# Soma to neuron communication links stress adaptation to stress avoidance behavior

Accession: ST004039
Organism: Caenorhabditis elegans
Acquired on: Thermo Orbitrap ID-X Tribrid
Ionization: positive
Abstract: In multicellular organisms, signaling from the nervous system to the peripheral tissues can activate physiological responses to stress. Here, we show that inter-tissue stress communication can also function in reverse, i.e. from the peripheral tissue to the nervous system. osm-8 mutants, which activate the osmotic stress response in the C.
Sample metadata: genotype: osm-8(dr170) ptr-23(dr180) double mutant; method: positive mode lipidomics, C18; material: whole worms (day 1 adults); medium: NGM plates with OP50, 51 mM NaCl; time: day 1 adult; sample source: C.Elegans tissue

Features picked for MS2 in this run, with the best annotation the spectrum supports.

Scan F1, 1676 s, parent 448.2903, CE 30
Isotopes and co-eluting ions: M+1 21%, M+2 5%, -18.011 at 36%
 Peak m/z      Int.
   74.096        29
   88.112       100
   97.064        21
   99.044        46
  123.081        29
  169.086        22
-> Best ion formula, uncertain: C22H42NO8+. Confidence 0.51.
Fragment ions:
- 169.086 C9H13O3+
- 123.081 C8H11O+
- 99.044 C5H7O2+
- 97.064 C6H9O+
- 88.112 C5H14N+
- 74.096 C4H12N+

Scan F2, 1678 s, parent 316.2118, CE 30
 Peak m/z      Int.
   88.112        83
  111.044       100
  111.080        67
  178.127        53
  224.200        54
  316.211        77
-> Ion formula C16H30NO5+; adduct and structure open. Confidence 0.94.
Fragment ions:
- 316.211 C16H30NO5+ (precursor)
- 224.200 C14H26NO+ loss of C2H4O4
- 111.080 C7H11O+
- 111.044 C6H7O2+
- 88.112 C5H14N+

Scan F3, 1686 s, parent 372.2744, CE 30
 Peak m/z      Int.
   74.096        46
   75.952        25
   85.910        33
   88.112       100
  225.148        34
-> Ion formula C20H38NO5+; adduct and structure open. Confidence 1.00.
Fragment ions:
- 225.148 C13H21O3+

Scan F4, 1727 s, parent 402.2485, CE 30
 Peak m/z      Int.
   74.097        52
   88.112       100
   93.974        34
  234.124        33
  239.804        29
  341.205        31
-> Ion formula C20H36NO7+; adduct and structure open. Another ion of the same compound would help confirm this. Confidence 0.95.
Fragment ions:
- 88.112 C5H14N+
- 74.097 C4H12N+

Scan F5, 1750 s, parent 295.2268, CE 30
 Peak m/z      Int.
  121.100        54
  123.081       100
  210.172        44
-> Ion formula C18H31O3+; adduct and structure open. Confidence 0.96.
Fragment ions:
- 123.081 C8H11O+
- 121.100 C9H13+
Candidates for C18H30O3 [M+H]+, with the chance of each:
- CCCCC(C)CC1(CC)C=C(CC)C(=CC(=O)OC)O1 18%
- Plakortone E, CCC=CC(CC)CC1(CC)CC2(CC)OC(=O)CC2O1 8%
- not listed 74%

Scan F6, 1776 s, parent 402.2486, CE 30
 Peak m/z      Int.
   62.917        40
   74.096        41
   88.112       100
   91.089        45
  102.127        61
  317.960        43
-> Ion formula C20H36NO7+; adduct and structure open. Another ion of the same compound would help confirm this. Confidence 0.90.
Fragment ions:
- 102.127 C6H16N+
- 88.112 C5H14N+
- 74.096 C4H12N+

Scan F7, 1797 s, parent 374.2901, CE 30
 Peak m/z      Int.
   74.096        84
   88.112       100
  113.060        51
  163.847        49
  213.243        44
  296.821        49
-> Ion formula C20H40NO5+; adduct and structure open. Confidence 0.95.
Fragment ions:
- 113.060 C6H9O2+
- 88.112 C5H14N+
- 74.096 C4H12N+
